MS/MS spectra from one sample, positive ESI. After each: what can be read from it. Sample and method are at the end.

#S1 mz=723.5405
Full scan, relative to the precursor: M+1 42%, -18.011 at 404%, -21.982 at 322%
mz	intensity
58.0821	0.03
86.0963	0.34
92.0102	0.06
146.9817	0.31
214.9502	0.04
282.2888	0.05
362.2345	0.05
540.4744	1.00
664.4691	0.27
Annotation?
[M+Na]+ of SM 34:2;O2, C39H77N2O6P. Confidence 0.98. RT = 1089 s Energy setting: 30.
Peak assignments: 146.9817 C2H5NaO4P+; 92.0102 C3H3NNaO+; 86.0963 C5H12N+

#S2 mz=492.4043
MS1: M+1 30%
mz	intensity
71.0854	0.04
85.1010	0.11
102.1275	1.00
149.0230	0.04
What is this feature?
Tentative composition C30H54NO4+. Confidence 0.81. RT = 1089 s Energy setting: 30.
Peak assignments: 85.1010 C6H13+

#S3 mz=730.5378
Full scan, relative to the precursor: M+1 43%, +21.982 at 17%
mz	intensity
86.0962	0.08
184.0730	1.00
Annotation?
PC 32:2, C40H76NO8P, [M+H]+; phosphatidylcholine by its class-specific fragments. RT = 1090 s Energy setting: 30.
Peak assignments: 184.0730 C5H15NO4P+; 86.0962 C5H12N+

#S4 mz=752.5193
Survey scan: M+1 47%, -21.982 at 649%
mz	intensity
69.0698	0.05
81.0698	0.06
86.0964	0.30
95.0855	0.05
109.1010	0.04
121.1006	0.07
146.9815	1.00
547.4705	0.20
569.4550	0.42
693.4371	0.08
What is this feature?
Ion formula C40H76NNaO8P+; adduct and structure open. Class: Glycerophospholipids. Confidence 0.93. RT = 1091 s Energy setting: 30.
Peak assignments: 569.4550 C37H61O4+; 547.4705 C35H63O4+; 146.9815 C2H5NaO4P+; 121.1006 C9H13+; 109.1010 C8H13+; 95.0855 C7H11+; 86.0964 C5H12N+; 81.0698 C6H9+; 69.0698 C5H9+

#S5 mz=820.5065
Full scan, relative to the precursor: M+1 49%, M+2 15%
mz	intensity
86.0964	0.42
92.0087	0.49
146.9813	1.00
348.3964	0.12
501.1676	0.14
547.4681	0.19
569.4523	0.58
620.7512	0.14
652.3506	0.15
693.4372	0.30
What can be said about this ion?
Unknown. RT = 1092 s Energy setting: 30.

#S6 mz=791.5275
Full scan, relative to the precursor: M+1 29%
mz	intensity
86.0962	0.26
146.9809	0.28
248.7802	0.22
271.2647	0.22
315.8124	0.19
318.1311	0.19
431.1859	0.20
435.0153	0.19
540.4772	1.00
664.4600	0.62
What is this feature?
Unknown. RT = 1092 s Energy setting: 30.

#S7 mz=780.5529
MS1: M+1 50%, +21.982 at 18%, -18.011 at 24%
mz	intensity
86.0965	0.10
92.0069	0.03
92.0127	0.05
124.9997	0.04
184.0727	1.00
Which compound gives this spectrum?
PC 36:5, C44H78NO8P, [M+H]+; phosphatidylcholine by its class-specific fragments. RT = 1093 s Energy setting: 30.
Peak assignments: 184.0727 C5H15NO4P+; 124.9997 C2H6O4P+; 86.0965 C5H12N+

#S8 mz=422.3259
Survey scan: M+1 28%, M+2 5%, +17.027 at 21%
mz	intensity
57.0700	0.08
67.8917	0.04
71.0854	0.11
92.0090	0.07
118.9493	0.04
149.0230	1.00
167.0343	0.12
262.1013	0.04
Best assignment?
Ion C25H44NO4+, likely [M+NH4]+ of C25H40O4; structure open. Class: Benzene and substituted derivatives. Confidence 0.93. RT = 1093 s Energy setting: 30.
Peak assignments: 167.0343 C8H7O4+; 149.0230 C8H5O3+; 71.0854 C5H11+; 57.0700 C4H9+

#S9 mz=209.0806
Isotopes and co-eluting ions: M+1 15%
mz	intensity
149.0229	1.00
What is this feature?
Ion formula C11H13O4+; adduct and structure open. Class: Benzene and substituted derivatives. Confidence 1.00. RT = 1093 s Energy setting: 30.
Peak assignments: 149.0229 C8H5O3+ (C3H8O lost)

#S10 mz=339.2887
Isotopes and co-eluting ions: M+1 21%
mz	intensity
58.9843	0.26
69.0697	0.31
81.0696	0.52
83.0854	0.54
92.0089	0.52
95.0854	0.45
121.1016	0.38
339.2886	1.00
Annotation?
Ion formula C21H39O3+; adduct and structure open. Possibly formed in the source. Confidence 1.00. RT = 1094 s Energy setting: 30.
Peak assignments: 339.2886 C21H39O3+ (precursor); 121.1016 C9H13+; 95.0854 C7H11+; 83.0854 C6H11+; 81.0696 C6H9+; 69.0697 C5H9+

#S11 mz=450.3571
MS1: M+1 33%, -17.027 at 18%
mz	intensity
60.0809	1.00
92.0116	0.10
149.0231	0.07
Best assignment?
Ion formula C27H48NO4+; adduct and structure open. Confidence 0.97. RT = 1095 s Energy setting: 30.
Peak assignments: 149.0231 C8H5O3+; 60.0809 C3H10N+

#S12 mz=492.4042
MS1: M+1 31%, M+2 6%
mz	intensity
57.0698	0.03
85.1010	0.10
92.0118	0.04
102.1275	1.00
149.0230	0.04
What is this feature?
Tentative composition C30H54NO4+. Confidence 0.81. RT = 1096 s Energy setting: 30.
Peak assignments: 85.1010 C6H13+

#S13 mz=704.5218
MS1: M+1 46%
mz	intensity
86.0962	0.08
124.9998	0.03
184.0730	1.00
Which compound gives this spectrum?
Level 3: PC 30:1 | C38H74NO8P | [M+H]+. RT = 1097 s Energy setting: 30.
Peak assignments: 184.0730 C5H15NO4P+; 86.0962 C5H12N+

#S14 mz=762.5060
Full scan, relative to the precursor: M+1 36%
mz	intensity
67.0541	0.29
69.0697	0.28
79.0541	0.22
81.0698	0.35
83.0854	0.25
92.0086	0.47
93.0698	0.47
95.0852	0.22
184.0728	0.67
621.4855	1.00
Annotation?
Ion formula C43H73NO8P+; adduct and structure open. Class: Glycerophospholipids. Confidence 1.00. RT = 1097 s Energy setting: 30.
Peak assignments: 621.4855 C41H65O4+; 184.0728 C5H15NO4P+; 95.0852 C7H11+; 93.0698 C7H9+; 83.0854 C6H11+; 81.0698 C6H9+; 79.0541 C6H7+; 69.0697 C5H9+; 67.0541 C5H7+

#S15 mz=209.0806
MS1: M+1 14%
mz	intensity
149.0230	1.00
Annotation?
Ion C11H13O4+, likely [M+H]+ of C11H12O4; structure open. Class: Benzene and substituted derivatives. Confidence 1.00. RT = 1100 s Energy setting: 30.
Ranked candidates for C11H12O4 [M+H]+: 2-propoxycarbonylbenzoic acid, CCCOC(=O)c1ccccc1C(=O)O: 0.27; something else: 0.73
Peak assignments: 149.0230 C8H5O3+ (C3H8O lost)

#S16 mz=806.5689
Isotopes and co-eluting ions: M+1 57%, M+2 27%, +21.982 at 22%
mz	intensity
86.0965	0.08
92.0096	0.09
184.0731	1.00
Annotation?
PC 38:6, C46H80NO8P, [M+H]+; phosphatidylcholine by its class-specific fragments. RT = 1100 s Energy setting: 30.
Peak assignments: 184.0731 C5H15NO4P+; 86.0965 C5H12N+

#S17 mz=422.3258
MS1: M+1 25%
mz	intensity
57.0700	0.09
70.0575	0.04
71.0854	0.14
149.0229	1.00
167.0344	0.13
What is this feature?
Ion C25H44NO4+, likely [M+NH4]+ of C25H40O4; structure open. Class: Benzene and substituted derivatives. Confidence 0.94. RT = 1100 s Energy setting: 30.
Peak assignments: 167.0344 C8H7O4+; 149.0229 C8H5O3+; 71.0854 C5H11+; 57.0700 C4H9+

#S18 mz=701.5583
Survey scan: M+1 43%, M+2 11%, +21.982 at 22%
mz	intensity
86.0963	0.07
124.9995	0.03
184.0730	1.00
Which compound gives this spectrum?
Fragments are those of a sphingomyelin. Mass fits SM 34:2;O2, C39H77N2O6P, as [M+H]+. RT = 1101 s Energy setting: 30.
Peak assignments: 184.0730 C5H15NO4P+; 86.0963 C5H12N+

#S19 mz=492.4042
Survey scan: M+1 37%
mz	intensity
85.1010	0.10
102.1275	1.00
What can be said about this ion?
Tentative composition C30H54NO4+. Confidence 0.81. RT = 1102 s Energy setting: 30.
Peak assignments: 85.1010 C6H13+

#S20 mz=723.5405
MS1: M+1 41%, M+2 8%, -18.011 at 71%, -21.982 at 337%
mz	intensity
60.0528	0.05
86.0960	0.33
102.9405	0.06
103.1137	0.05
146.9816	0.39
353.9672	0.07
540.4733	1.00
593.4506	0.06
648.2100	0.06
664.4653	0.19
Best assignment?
[M+Na]+ of SM 34:2;O2, C39H77N2O6P. Confidence 0.97. RT = 1102 s Energy setting: 30.
Peak assignments: 664.4653 C36H68NNaO6P+ (C3H9N lost); 540.4733 C34H63NNaO2+; 146.9816 C2H5NaO4P+; 86.0960 C5H12N+

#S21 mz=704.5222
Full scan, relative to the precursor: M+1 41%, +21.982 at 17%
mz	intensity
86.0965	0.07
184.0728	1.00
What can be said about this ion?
PC 30:1, C38H74NO8P, [M+H]+; phosphatidylcholine by its class-specific fragments. Sum composition; the individual chains are not resolved. RT = 1103 s Energy setting: 30.
Peak assignments: 184.0728 C5H15NO4P+; 86.0965 C5H12N+

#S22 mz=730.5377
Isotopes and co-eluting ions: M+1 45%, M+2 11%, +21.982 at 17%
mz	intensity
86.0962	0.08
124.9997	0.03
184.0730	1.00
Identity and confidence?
Ion formula C40H77NO8P+; adduct and structure open. Class: Glycerophospholipids. Confidence 1.00. RT = 1103 s Energy setting: 30.
Peak assignments: 184.0730 C5H15NO4P+; 86.0962 C5H12N+

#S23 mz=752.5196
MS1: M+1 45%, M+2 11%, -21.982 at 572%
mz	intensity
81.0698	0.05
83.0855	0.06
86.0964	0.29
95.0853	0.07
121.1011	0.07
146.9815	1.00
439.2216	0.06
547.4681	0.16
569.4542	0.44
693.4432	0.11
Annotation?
Ion formula C40H76NNaO8P+; adduct and structure open. Class: Glycerophospholipids. Confidence 0.93. RT = 1105 s Energy setting: 30.
Peak assignments: 693.4432 C37H67NaO8P+ (C3H9N lost); 547.4681 C33H64NaO4+; 439.2216 C21H37NaO6P+; 146.9815 C2H5NaO4P+; 121.1011 C9H13+; 95.0853 C7H11+; 86.0964 C5H12N+; 83.0855 C6H11+; 81.0698 C6H9+

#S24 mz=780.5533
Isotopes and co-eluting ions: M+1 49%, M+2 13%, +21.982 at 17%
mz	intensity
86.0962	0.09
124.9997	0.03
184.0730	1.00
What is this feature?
Ion C44H79NO8P+, likely [M+H]+ of C44H78NO8P; structure open. Class: Glycerophospholipids. Confidence 1.00. RT = 1105 s Energy setting: 30.
Peak assignments: 184.0730 C5H15NO4P+; 86.0962 C5H12N+

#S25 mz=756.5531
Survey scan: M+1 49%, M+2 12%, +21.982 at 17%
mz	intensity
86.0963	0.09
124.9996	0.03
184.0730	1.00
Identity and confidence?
Fragments are those of a phosphatidylcholine. Mass fits PC 34:3, C42H78NO8P, as [M+H]+. RT = 1106 s Energy setting: 30.
Peak assignments: 184.0730 C5H15NO4P+; 86.0963 C5H12N+

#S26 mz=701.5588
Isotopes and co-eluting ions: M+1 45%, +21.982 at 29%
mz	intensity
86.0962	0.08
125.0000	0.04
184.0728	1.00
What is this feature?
Lipid: SM 34:2;O2 (C39H77N2O6P, [M+H]+). RT = 1107 s Energy setting: 30.
Peak assignments: 184.0728 C5H15NO4P+; 125.0000 C2H6O4P+; 86.0962 C5H12N+

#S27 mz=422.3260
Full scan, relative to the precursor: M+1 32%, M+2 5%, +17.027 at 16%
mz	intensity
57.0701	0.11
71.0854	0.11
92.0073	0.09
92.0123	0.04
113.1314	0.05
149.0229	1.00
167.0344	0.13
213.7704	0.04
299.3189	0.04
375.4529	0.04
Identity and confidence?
Ion C25H44NO4+, likely [M+NH4]+ of C25H40O4; structure open. Confidence 0.92. RT = 1107 s Energy setting: 30.
Peak assignments: 167.0344 C8H7O4+; 149.0229 C8H5O3+; 113.1314 C8H17+; 71.0854 C5H11+; 57.0701 C4H9+

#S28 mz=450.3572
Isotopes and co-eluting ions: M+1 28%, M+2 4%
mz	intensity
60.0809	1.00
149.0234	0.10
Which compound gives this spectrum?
Ion formula C27H48NO4+; adduct and structure open. Confidence 0.97. RT = 1108 s Energy setting: 30.
Peak assignments: 149.0234 C8H5O3+; 60.0809 C3H10N+

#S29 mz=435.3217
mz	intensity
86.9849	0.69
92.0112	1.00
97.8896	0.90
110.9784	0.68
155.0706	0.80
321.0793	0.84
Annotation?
Not annotated. RT = 1108 s Energy setting: 30.

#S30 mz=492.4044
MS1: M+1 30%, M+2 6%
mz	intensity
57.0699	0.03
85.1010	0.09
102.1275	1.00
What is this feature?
Tentative composition C30H54NO4+. Confidence 0.81. RT = 1109 s Energy setting: 30.
Peak assignments: 85.1010 C6H13+

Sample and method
Species: Mus musculus
Acquired on: Thermo Q Exactive Orbitrap
Cobalamin: 500 nM
Dose: 100 uM
Treatment: iso-FA 16:0[D7] tracer
Time: 96 h
Genotype: Bckdha knockout
Material: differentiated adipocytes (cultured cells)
Strain: 3T3-L1
Study: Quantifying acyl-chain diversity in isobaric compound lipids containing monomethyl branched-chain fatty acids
